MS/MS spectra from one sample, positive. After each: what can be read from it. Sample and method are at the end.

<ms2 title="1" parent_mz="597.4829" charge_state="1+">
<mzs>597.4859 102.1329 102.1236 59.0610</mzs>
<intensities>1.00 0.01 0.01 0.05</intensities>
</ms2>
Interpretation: The ion is C34H65N2O6+. This ion alone may not settle the call. (p = 0.95). RT 3.8 min.

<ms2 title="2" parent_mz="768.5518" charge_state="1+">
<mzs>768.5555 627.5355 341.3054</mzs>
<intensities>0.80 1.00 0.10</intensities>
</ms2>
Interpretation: Fragments: 627.5355 C41H71O4+, 341.3054 C21H41O3+. The ion is C43H79NO8P+. Likely class: Glycerophospholipids. (p = 0.99). RT 6.8 min.

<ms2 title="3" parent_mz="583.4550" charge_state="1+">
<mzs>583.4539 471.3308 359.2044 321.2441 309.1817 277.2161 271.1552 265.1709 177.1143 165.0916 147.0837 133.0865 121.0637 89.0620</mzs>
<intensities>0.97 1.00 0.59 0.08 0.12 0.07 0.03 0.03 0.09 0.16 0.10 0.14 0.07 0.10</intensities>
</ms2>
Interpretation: The ion is C34H63O7+. This ion alone may not settle the call. (p = 0.95). RT 3.6 min.

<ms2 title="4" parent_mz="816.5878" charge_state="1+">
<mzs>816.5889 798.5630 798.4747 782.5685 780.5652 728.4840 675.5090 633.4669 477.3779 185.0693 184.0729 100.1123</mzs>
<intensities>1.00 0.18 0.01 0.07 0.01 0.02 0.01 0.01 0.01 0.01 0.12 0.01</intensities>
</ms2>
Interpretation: Main product ions: 675.5090 C41H72O5P+, 184.0729 C5H15NO4P+, 100.1123 C6H14N+. [M+H]+ of PC O-40:8, C48H82NO7P (rule-based lipid annotation). RT 4.4 min.

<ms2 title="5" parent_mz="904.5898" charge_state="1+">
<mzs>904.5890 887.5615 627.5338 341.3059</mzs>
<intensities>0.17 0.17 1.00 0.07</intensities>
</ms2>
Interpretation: Peaks explained: 887.5615 C47H84O13P+, 627.5338 C41H71O4+, 341.3059 C21H41O3+. Ion C47H87NO13P+, likely [M+NH4]+ of C47H83O13P; structure open. (p = 0.99). RT 5.8 min.

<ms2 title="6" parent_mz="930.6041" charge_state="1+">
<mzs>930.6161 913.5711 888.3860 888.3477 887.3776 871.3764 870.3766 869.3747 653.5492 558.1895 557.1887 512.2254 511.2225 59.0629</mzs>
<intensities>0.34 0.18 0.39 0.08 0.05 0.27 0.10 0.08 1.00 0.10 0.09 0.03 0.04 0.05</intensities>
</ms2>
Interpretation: Fragments are those of a phosphatidylinositol. Mass fits PI 40:5, C49H85O13P, as [M+NH4]+. Sum composition; the individual chains are not resolved. RT 5.9 min.

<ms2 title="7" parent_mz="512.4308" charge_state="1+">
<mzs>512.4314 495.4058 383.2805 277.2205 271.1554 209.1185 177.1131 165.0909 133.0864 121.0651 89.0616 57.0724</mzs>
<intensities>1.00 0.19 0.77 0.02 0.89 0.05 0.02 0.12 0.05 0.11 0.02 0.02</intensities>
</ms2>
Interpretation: Fragment formulas: 495.4058 C30H55O5+, 383.2805 C22H39O5+, 271.1554 C14H23O5+, 209.1185 C12H17O3+, 165.0909 C10H13O2+, 121.0651 C8H9O+. Ion C30H58NO5+, likely [M+NH4]+ of C30H54O5; structure open. Likely class: Benzene and substituted derivatives. (p = 0.99). RT 3.8 min.
Chance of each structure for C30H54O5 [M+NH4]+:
- 0.13 CCCCCCCCOCCOCCOCCOCCOc1ccc(C(C)(C)CC(C)(C)C)cc1 (in silico)
- 0.87 other

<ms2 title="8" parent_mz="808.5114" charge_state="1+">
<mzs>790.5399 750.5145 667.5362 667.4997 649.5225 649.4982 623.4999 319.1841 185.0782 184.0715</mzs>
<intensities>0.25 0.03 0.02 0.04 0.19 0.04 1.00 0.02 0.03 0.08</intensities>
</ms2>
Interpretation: phosphatidylserine; PS 38:6; C44H74NO10P; [M+H]+. Only the total of carbons and double bonds is known. RT 5.1 min.

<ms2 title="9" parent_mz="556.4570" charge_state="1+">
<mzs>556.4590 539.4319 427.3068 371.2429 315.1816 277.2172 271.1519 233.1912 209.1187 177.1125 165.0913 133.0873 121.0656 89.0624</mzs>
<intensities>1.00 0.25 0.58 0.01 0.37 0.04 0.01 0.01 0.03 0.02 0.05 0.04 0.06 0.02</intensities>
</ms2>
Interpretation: Peaks explained: 539.4319 C32H59O6+, 427.3068 C24H43O6+, 315.1816 C16H27O6+, 277.2172 C18H29O2+, 165.0913 C10H13O2+, 121.0656 C8H9O+. Ion C32H62NO6+, likely [M+NH4]+ of C32H58O6; structure open. Likely class: Benzene and substituted derivatives. (p = 0.99). RT 3.6 min.
Chance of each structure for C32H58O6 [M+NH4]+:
- 0.13 CCCCCCCCOCCOCCOCCOCCOCCOc1ccc(C(C)(C)CC(C)(C)C)cc1 (in silico)
- 0.06 CCCCC(CC)COCCOCCOCCOCCOCCOc1ccc(C(C)(C)CC(C)(C)C)cc1 (in silico)
- 0.81 other

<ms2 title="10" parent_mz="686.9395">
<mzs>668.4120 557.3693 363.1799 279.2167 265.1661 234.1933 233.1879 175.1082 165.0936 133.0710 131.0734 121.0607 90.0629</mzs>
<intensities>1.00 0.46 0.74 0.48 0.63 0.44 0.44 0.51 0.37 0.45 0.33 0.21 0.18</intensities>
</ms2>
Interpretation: Not annotated. RT 3.2 min.

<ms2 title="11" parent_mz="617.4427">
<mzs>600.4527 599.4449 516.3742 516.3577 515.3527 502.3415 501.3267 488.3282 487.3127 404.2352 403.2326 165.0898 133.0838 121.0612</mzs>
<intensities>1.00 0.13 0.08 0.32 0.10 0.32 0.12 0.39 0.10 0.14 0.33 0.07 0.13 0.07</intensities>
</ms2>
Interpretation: Not annotated. RT 2.9 min.

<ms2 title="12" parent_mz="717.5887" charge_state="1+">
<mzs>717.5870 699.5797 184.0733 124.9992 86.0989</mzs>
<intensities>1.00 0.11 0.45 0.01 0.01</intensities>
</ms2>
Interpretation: Fragment formulas: 699.5797 C40H80N2O5P+, 184.0733 C5H15NO4P+. sphingomyelin; SM 35:1;O2; C40H81N2O6P; [M+H]+. Sum composition; the individual chains are not resolved. RT 5.8 min.

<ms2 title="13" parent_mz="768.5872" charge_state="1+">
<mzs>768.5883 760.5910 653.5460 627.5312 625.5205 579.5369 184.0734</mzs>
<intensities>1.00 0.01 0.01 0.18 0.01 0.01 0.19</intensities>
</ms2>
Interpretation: Assigned ions: 579.5369 C37H71O4+, 184.0734 C5H15NO4P+. Level 3: PC O-36:4 | C44H82NO7P | [M+H]+. RT 6.7 min.

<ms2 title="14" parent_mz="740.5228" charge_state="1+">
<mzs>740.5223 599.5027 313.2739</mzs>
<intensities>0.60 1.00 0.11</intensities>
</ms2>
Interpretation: The ion is C41H75NO8P+. Likely class: Glycerophospholipids. (p = 1.00). RT 6.4 min.

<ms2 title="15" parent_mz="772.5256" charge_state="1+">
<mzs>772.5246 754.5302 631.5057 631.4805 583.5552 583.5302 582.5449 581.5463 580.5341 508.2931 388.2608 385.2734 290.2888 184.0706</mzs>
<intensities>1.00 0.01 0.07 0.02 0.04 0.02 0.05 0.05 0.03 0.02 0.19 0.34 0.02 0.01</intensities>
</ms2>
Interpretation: Ion C45H75NO7P+, likely [M+H]+ of C45H74NO7P; structure open. Likely class: Glycerophospholipids. (p = 0.95). RT 6.2 min.

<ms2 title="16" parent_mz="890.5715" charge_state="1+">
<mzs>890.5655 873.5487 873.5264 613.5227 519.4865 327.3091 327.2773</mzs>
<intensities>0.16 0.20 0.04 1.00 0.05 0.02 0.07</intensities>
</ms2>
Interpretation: The ion is C46H85NO13P+. Likely class: Glycerophospholipids. (p = 0.99). RT 5.5 min.

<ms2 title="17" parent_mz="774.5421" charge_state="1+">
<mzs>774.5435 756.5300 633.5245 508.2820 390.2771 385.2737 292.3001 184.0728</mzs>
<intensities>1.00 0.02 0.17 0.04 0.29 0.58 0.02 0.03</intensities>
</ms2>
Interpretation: Peaks explained: 508.2820 C27H43NO6P+, 390.2771 C20H41NO4P+. The ion is C45H77NO7P+. Likely class: Glycerophospholipids. (p = 1.00). RT 6.6 min.

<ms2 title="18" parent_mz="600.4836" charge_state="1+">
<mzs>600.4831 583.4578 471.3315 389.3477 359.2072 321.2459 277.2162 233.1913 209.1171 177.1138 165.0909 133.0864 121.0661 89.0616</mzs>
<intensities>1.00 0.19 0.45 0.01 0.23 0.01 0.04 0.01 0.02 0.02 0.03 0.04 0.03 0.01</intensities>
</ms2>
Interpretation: Peaks explained: 583.4578 C34H63O7+, 471.3315 C26H47O7+, 359.2072 C18H31O7+, 277.2162 C18H29O2+, 209.1171 C12H17O3+, 165.0909 C10H13O2+. Ion C34H66NO7+, likely [M+NH4]+ of C34H62O7; structure open. Likely class: Benzene and substituted derivatives. (p = 0.99). RT 3.7 min.
Chance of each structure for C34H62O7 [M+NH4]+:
- 0.10 CCCCCCCCOCCOCCOCCOCCOCCOCCOc1ccc(C(C)(C)CC(C)(C)C)cc1 (in silico)
- 0.09 CC(C)(C)CC(C)(C)c1ccc(OCCOCCOCCOCCOCCOCCO)c(C(C)(C)CC(C)(C)C)c1 (in silico)
- 0.81 other

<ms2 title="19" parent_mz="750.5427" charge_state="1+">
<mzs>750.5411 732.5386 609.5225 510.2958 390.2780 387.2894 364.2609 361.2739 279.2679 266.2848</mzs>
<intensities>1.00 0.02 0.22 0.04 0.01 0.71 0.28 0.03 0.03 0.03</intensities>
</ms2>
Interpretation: Main product ions: 387.2894 C25H39O3+, 364.2609 C18H39NO4P+. Ion C43H77NO7P+, likely [M+H]+ of C43H76NO7P; structure open. Likely class: Glycerophospholipids. (p = 0.99). RT 6.7 min.

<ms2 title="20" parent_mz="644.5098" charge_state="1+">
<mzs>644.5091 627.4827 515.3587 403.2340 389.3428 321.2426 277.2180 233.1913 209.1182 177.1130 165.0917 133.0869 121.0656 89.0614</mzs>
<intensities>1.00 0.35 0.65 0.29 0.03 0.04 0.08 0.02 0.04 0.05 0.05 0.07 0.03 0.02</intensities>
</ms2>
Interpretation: Fragments: 627.4827 C36H67O8+, 515.3587 C28H51O8+, 403.2340 C20H35O8+. Ion C36H70NO8+, likely [M+NH4]+ of C36H66O8; structure open. (p = 0.92). RT 3.5 min.
Chance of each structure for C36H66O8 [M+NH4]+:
- 0.17 CC(C)(C)CC(C)(C)c1ccc(OCCOCCOCCOCCOCCOCCOCCO)c(C(C)(C)CC(C)(C)C)c1 (in silico)
- 0.05 CCCCCCCCOCCOCCOCCOCCOCCOCCOCCOc1ccc(C(C)(C)CC(C)(C)C)cc1 (in silico)
- 0.78 other

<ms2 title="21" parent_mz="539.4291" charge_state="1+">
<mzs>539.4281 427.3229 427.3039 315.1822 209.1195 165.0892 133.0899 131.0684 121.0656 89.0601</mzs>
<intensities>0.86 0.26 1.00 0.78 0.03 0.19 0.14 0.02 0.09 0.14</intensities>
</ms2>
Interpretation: The ion is C32H59O6+. This ion alone may not settle the call. (p = 0.95). RT 3.7 min.

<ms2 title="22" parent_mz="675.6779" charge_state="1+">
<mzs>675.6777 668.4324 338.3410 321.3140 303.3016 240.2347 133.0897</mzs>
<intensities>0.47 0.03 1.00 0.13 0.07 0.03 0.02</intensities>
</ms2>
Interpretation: Fragment formulas: 338.3410 C22H44NO+, 321.3140 C22H41O+, 303.3016 C17H39N2O2+. The ion is C44H87N2O2+. Likely class: Fatty Acyls. (p = 0.98). RT 4.5 min.

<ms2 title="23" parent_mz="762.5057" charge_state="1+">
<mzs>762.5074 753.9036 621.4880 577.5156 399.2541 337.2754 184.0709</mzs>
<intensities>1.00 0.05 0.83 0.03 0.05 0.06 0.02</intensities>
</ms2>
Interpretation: [M+H]+ of PE 38:7, C43H72NO8P (rule-based lipid annotation). Only the total of carbons and double bonds is known. RT 5.6 min.

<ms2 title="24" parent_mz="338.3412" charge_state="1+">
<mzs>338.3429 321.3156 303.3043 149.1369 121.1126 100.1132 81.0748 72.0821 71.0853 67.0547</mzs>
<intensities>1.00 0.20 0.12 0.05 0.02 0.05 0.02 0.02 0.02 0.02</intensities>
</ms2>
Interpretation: Main product ions: 321.3156 C22H41O+, 303.3043 C22H39+, 71.0853 C5H11+, 67.0547 C5H7+. The ion is C22H44NO+. (p = 0.99). RT 4.6 min.

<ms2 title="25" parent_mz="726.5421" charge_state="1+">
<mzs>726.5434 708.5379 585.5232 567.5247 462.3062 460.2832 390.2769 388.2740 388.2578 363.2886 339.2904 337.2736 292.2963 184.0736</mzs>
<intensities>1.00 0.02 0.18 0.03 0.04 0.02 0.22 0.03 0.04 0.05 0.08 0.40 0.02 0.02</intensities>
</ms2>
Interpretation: Fragment formulas: 585.5232 C39H69O3+, 390.2769 C20H41NO4P+, 337.2736 C21H37O3+. [M+H]+ of PE O-36:4, C41H76NO7P. (p = 0.97). RT 6.8 min.

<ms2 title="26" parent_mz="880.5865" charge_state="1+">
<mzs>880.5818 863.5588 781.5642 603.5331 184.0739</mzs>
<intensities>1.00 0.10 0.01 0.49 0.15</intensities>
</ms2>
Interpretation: Assigned ions: 603.5331 C39H71O4+, 184.0739 C5H15NO4P+. The ion is best explained as C45H87NO13P+. RT 5.8 min.

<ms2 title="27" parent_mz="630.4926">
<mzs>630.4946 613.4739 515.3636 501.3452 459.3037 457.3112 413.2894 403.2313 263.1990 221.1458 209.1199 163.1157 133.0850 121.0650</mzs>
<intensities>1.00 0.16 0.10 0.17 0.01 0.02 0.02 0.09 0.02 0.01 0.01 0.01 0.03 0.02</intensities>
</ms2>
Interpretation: Not annotated. RT 3.2 min.

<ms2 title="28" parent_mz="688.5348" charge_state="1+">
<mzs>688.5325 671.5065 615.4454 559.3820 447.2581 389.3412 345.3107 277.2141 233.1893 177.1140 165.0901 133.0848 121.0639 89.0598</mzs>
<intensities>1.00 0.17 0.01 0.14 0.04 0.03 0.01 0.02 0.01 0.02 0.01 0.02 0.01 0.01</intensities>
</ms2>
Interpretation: Main product ions: 671.5065 C38H71O9+, 559.3820 C30H55O9+. Ion C38H74NO9+, likely [M+NH4]+ of C38H70O9; structure open. Likely class: Benzene and substituted derivatives. (p = 0.95). RT 3.2 min.
Chance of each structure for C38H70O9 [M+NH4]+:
- 0.20 CC(C)(C)CC(C)(C)c1ccc(OCCOCCOCCOCCOCCOCCOCCOCCO)c(C(C)(C)CC(C)(C)C)c1 (in silico)
- 0.80 other

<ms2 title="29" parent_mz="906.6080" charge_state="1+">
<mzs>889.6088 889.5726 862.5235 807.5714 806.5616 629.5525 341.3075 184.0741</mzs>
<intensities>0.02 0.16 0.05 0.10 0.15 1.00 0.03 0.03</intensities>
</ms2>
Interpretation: PI 38:3, C47H85O13P, [M+NH4]+; phosphatidylinositol by its class-specific fragments. RT 6.0 min.

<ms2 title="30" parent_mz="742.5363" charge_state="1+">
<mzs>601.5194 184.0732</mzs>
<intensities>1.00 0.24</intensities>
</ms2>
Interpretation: Fragment formulas: 601.5194 C39H69O4+, 184.0732 C5H15NO4P+. The ion is C41H77NO8P+. (p = 0.99). RT 6.5 min.

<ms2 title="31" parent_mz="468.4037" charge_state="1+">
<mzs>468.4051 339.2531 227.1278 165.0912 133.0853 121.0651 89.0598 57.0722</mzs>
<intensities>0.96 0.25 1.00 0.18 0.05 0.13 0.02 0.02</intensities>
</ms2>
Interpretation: Main product ions: 339.2531 C20H35O4+, 227.1278 C12H19O4+. Best ion formula, uncertain: C28H54NO4+. Likely class: Benzene and substituted derivatives. (p = 0.81). RT 3.9 min.

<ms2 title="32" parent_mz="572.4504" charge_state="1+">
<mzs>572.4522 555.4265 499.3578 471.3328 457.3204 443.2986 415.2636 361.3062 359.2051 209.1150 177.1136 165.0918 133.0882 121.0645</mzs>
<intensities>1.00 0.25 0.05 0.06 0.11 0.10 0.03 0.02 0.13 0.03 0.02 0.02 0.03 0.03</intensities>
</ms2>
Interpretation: Fragments: 555.4265 C32H59O7+, 359.2051 C18H31O7+. Ion C32H62NO7+, likely [M+NH4]+ of C32H58O7; structure open. Likely class: Benzene and substituted derivatives. (p = 0.97). RT 2.9 min.
Chance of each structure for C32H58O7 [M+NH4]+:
- 0.18 CCCCCCOCCOCCOCCOCCOCCOCCOc1ccc(C(C)(C)CC(C)(C)C)cc1 (in silico)
- 0.82 other

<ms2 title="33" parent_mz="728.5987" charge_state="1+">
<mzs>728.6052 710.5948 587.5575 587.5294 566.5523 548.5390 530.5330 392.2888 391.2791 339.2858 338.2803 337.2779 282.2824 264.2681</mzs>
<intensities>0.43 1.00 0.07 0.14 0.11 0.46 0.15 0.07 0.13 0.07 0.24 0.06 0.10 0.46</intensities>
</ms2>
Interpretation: Fragment formulas: 710.5948 C42H80NO7+, 548.5390 C36H70NO2+, 264.2681 C18H34N+. [M+H]+ of HexCer 18:1;O2/18:0, C42H81NO8 (rule-based lipid annotation). Double-bond positions are not determined. RT 6.8 min.

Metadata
Sample: method: positive mode; run type: pooled QC
Dataset: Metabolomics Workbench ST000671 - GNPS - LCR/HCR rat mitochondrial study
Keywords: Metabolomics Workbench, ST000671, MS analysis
